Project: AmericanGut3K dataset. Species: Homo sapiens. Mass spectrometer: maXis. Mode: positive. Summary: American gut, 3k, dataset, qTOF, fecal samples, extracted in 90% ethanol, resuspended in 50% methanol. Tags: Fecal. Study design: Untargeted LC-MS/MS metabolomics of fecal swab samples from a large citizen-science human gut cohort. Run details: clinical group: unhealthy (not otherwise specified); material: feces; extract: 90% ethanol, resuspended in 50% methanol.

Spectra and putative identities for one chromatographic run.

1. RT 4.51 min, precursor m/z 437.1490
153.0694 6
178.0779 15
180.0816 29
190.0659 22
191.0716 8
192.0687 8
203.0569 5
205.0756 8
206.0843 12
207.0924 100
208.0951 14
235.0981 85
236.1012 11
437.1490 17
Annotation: [M+H]+, C22H21ClN6O2, CCCCc1nc(Cl)c(C(=O)O)n1Cc1ccc(-c2ccccc2-c2nn[nH]n2)cc1, Losartan carboxylic acid [level 2]. Belongs to Benzenoids > Benzene and substituted derivatives.
Assigned peaks: m/z 437.1490 C22H22ClN6O2+ (precursor) | m/z 235.0981 C14H11N4+ from *Cc1ccc(-c2ccccc2-c2nn[nH]n2)cc1 | m/z 207.0924 C14H11N2+ | m/z 206.0843 C14H10N2+• | m/z 205.0756 C14H9N2+ | m/z 203.0569 C9H7N4O2+ | m/z 190.0659 C14H8N+ | m/z 180.0816 C13H10N+ | m/z 178.0779 C14H10+• | m/z 153.0694 C12H9+

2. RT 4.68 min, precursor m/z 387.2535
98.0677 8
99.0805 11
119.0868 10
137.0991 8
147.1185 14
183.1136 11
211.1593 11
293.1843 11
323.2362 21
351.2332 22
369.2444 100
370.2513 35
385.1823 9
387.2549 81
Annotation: Composition C24H35O4+; not identified further.
Assigned peaks: m/z 387.2549 C24H35O4+ (precursor) | m/z 370.2513 C24H34O3+• | m/z 369.2444 C24H33O3+ (loss of H2O) | m/z 351.2332 C24H31O2+ (loss of 2 H2O) | m/z 323.2362 C23H31O+ (loss of CH2O2 + H2O) | m/z 119.0868 C9H11+ | m/z 99.0805 C6H11O+
Candidates for C24H34O4 [M+H]+, with the chance of each: 3,12-Dioxochol-4-en-24-oic Acid, CC(CCC(=O)O)C1CCC2C3CCC4=CC(=O)CCC4(C)C3CC(=O)C12C, p=0.15 | 3,12-Dioxo-5beta-chol-14-en-24-oic Acid, CC(CCC(=O)O)C1CC=C2C3CCC4CC(=O)CCC4(C)C3CC(=O)C21C, p=0.11 | 1,7-Dioxo-5beta-chol-2-en-24-oic acid, CC(CCC(=O)O)C1CCC2C3C(=O)CC4CC=CC(=O)C4(C)C3CCC12C, p=0.10 | 7,12-Dioxochol-5-en-24-oic Acid, CC(CCC(=O)O)C1CCC2C3C(=O)C=C4CCCCC4(C)C3CC(=O)C12C, p=0.08 | other, p=0.56

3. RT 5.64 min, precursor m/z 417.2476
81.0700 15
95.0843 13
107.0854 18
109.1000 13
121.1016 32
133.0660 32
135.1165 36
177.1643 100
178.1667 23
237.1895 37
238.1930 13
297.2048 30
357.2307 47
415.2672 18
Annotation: C21H37O8+; most likely C21H36O8 as [M+H]+. No structure assigned.
Assigned peaks: m/z 297.2048 C17H29O4+ | m/z 177.1643 C13H21+ | m/z 135.1165 C10H15+ | m/z 133.0660 C9H9O+ | m/z 121.1016 C9H13+ | m/z 107.0854 C8H11+ | m/z 81.0700 C6H9+

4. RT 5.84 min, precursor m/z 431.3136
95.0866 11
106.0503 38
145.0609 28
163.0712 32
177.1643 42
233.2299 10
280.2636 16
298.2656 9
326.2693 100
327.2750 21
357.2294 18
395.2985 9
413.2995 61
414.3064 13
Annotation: C22H43N2O6+; most likely C22H42N2O6 as [M+H]+. No structure assigned. Likely class: Carboxylic acids and derivatives.
Assigned peaks: m/z 413.2995 C22H41N2O5+ (loss of H2O) | m/z 357.2294 C19H33O6+ (loss of C3H10N2) | m/z 326.2693 C19H36NO3+ | m/z 280.2636 C18H34NO+ | m/z 177.1643 C13H21+ | m/z 163.0712 C5H11N2O4+ | m/z 145.0609 C5H9N2O3+ | m/z 106.0503 C3H8NO3+ | m/z 95.0866 C7H11+
Candidates for C22H42N2O6 [M+H]+, with the chance of each: N-3-hydroxy-13-methyl-hexadecanoyl glycyl-serine, CC(C)CCCCCCCCCCCC(O)CC(=O)NCC(=O)NC(CO)C(=O)O, p=0.22 | CCCC(C)CCCCCCCCCC(O)CC(=O)NCC(=O)NC(CO)C(=O)O, p=0.04 | CCCCCCCCCCCCCCC(O)CC(=O)NCC(=O)NC(CO)C(=O)O (in silico), p=0.03 | other, p=0.71

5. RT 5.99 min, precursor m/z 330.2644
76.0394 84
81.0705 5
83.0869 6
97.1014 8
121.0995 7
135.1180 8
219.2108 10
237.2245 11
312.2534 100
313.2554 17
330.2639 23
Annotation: Putatively 3-hydroxyhexadecanoyl glycine (C18H35NO4, [M+H]+): O=C(CC(O)CCCCCCCCCCCCC)NCC(=O)O Chain isomers are possible. (Organic acids and derivatives > Carboxylic acids and derivatives).
Assigned peaks: m/z 330.2639 C18H36NO4+ (precursor) | m/z 312.2534 C18H34NO3+ (loss of H2O) | m/z 219.2108 C16H27+ | m/z 135.1180 C10H15+ | m/z 97.1014 C7H13+ | m/z 81.0705 C6H9+ | m/z 76.0394 C2H6NO2+

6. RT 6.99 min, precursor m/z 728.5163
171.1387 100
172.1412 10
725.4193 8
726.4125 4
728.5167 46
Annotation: C36H74NO13+; most likely C36H70O13 as [M+NH4]+. No structure assigned.
Assigned peaks: m/z 728.5167 C36H74NO13+ (precursor) | m/z 171.1387 C10H19O2+
Candidates for C36H70O13 [M+NH4]+, with the chance of each: CCCCCCCC(=O)OCCOCCOCCOCCOCCOCCOCCOCCOCCOCCOC(=O)CCCCCCC, p=0.45 | CCCCCCCC(=O)OCCOCCOCCOCCOCCOCCOCCOCCOCCOCCOC(=O)C(CC)CCCC, p=0.15 | CCCCC(CC)C(=O)OCCOCCOCCOCCOCCOCCOCCOCCOCCOCCOC(=O)C(CC)CCCC, p=0.04 | other, p=0.36

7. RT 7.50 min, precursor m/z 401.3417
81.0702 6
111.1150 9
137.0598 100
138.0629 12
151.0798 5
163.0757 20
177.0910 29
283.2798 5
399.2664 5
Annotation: Composition C27H45O2+; not identified further. Likely class: Prenol lipids.
Assigned peaks: m/z 177.0910 C11H13O2+ | m/z 163.0757 C10H11O2+ | m/z 137.0598 C8H9O2+ | m/z 81.0702 C6H9+
Candidates for C27H44O2 [M+H]+, with the chance of each: CC(=CCCC1(C)CCc2cc(O)cc(C)c2O1)CCCC(C)CCCC(C)C, p=0.30 | other, p=0.70

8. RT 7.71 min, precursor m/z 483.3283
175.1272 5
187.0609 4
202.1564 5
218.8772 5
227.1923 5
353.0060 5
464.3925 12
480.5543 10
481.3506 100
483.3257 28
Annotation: No confident match or formula.

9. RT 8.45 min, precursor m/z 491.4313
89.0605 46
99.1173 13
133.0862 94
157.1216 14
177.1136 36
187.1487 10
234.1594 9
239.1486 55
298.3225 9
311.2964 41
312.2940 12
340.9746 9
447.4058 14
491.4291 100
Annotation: C28H59O6+; most likely C28H58O6 as [M+H]+. No structure assigned.
Assigned peaks: m/z 491.4291 C28H59O6+ (precursor) | m/z 447.4058 C26H55O5+ (loss of C2H4O) | m/z 239.1486 C10H23O6+ | m/z 187.1487 C14H19+ | m/z 157.1216 C9H17O2+ | m/z 99.1173 C7H15+
Candidates for C28H58O6 [M+H]+, with the chance of each: 2-[2-[2-[2-(2-octadecoxyethoxy)ethoxy]ethoxy]ethoxy]ethanol, CCCCCCCCCCCCCCCCCCOCCOCCOCCOCCOCCO, p=0.44 | other, p=0.56

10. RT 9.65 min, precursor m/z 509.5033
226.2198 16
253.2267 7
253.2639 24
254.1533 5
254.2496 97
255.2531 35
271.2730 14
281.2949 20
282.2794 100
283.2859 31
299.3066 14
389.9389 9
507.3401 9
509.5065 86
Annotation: C32H65N2O2+; most likely C32H64N2O2 as [M+H]+. No structure assigned. Likely class: Fatty Acyls.
Assigned peaks: m/z 509.5065 C32H65N2O2+ (precursor) | m/z 299.3066 C18H39N2O+ | m/z 282.2794 C18H36NO+ | m/z 281.2949 C18H37N2+ | m/z 254.2496 C16H32NO+ | m/z 253.2639 C16H33N2+ | m/z 253.2267 C15H29N2O+
Candidates for C32H64N2O2 [M+H]+, with the chance of each: N-[2-(tetradecanoylamino)ethyl]hexadecanamide, CCCCCCCCCCCCCCCC(=O)NCCNC(=O)CCCCCCCCCCCCC, p=0.50 | other, p=0.50

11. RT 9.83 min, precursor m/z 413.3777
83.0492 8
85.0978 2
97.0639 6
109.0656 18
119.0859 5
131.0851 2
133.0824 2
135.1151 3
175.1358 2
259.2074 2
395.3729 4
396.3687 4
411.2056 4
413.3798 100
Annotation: Composition C29H49O+; not identified further. Likely class: Steroids and steroid derivatives.
Assigned peaks: m/z 413.3798 C29H49O+ (precursor) | m/z 259.2074 C18H27O+ | m/z 131.0851 C10H11+ | m/z 119.0859 C9H11+ | m/z 109.0656 C7H9O+ | m/z 83.0492 C5H7O+
Candidates for C29H48O [M+H]+, with the chance of each: CCC1CC2=CC(=O)CCC2(C)C2CCC3(C)C(C(C)CCCC(C)C)CCC3C12, p=0.11 | CC(C)CCCC(C)C1CCC2C3C(CCC12C)C1(C)CCC(=O)C=C1CC3(C)C, p=0.09 | other, p=0.80
